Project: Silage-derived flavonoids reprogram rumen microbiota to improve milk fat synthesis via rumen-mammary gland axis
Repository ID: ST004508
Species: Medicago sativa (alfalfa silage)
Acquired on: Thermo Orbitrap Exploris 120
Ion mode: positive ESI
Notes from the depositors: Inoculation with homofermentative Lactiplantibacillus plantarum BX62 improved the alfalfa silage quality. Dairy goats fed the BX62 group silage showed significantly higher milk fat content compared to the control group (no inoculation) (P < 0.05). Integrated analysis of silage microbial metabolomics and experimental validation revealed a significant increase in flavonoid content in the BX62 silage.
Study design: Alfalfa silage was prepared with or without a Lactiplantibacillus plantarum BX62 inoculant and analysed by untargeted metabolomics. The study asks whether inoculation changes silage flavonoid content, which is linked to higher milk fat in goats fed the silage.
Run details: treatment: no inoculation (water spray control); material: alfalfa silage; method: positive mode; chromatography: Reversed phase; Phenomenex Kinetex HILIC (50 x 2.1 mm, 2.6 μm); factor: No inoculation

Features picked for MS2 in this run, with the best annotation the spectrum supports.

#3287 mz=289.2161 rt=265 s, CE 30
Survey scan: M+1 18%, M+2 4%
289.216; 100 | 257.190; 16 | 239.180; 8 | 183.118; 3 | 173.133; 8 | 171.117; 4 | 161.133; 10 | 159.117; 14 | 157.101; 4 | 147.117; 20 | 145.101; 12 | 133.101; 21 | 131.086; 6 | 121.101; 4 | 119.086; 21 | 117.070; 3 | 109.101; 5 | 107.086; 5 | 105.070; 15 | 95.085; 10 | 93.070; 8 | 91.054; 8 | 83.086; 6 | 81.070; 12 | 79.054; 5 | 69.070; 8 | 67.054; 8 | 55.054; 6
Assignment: Ion formula C19H29O2+; adduct and structure open. Confidence 1.00.

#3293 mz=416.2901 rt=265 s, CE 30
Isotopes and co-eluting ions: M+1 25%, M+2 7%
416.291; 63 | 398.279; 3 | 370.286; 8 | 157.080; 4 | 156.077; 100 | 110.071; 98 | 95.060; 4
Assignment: Fragment formulas: 370.286 C23H36N3O+, 156.077 C6H10N3O2+, 110.071 C5H8N3+. Likely formula C24H37N3O3 ([M+H]+, ion C24H38N3O3+). Class: Carboxylic acids and derivatives. Confidence 0.99.

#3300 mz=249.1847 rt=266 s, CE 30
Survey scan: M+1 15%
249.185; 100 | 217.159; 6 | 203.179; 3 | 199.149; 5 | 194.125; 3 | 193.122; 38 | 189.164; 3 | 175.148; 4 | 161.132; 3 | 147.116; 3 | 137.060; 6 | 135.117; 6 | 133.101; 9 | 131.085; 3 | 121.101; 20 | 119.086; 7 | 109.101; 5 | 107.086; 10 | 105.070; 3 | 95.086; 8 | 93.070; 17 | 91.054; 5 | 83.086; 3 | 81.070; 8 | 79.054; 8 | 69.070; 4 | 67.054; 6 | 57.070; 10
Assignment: Peaks explained: 193.122 C12H17O2+, 121.101 C9H13+, 93.070 C7H9+, 57.070 C4H9+. Likely formula C16H24O2 ([M+H]+, ion C16H25O2+). Confidence 0.89.

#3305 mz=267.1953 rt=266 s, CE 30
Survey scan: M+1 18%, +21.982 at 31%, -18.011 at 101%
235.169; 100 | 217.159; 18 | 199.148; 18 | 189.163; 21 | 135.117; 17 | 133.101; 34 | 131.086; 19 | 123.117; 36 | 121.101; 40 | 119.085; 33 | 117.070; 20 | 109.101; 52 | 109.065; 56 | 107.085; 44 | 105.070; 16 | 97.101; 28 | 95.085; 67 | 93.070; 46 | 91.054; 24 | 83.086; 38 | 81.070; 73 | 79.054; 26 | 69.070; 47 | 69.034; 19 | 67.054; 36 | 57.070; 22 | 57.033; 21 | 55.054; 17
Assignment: Peaks explained: 235.169 C15H23O2+, 81.070 C6H9+. Ion formula C16H27O3+; adduct and structure open. Confidence 0.99.

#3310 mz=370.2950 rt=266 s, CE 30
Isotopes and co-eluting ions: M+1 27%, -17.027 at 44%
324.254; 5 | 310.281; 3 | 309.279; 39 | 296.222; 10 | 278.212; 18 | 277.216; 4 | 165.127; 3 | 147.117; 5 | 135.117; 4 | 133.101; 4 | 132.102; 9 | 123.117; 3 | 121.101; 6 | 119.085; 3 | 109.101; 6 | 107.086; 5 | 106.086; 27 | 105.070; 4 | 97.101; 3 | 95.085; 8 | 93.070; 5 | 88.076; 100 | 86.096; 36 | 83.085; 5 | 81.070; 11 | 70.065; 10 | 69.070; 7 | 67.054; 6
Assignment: Peaks explained: 309.279 C20H37O2+, 106.086 C4H12NO2+, 88.076 C4H10NO+, 86.096 C5H12N+. Ion formula C21H40NO4+; adduct and structure open. Confidence 0.97.

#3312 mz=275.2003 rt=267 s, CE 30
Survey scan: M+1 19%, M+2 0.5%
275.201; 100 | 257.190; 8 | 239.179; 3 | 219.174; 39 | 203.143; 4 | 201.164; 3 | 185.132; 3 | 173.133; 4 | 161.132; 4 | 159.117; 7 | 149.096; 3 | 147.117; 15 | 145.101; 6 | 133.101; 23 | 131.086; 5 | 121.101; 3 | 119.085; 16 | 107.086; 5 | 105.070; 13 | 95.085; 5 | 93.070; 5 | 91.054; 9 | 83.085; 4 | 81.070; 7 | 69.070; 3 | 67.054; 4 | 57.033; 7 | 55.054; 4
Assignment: Ion formula C18H27O2+; adduct and structure open. Class: Fatty Acyls. Confidence 1.00.

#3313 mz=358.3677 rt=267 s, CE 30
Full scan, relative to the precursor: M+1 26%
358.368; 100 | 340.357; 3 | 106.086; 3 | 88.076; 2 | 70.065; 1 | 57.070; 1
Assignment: Assigned ions: 340.357 C22H46NO+, 57.070 C4H9+. Ion formula C22H48NO2+; adduct and structure open. Confidence 1.00.

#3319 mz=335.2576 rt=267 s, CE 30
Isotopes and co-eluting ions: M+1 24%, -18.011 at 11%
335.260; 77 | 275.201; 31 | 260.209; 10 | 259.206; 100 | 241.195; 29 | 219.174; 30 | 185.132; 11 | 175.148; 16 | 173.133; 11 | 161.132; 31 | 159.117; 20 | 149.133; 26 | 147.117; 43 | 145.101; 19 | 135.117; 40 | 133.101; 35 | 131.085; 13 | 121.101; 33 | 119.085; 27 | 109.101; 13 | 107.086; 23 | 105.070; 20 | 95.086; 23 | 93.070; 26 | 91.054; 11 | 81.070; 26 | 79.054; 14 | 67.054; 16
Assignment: Assigned ions: 259.206 C18H27O+, 147.117 C11H15+. Ion formula C21H35O3+; adduct and structure open. Confidence 1.00.
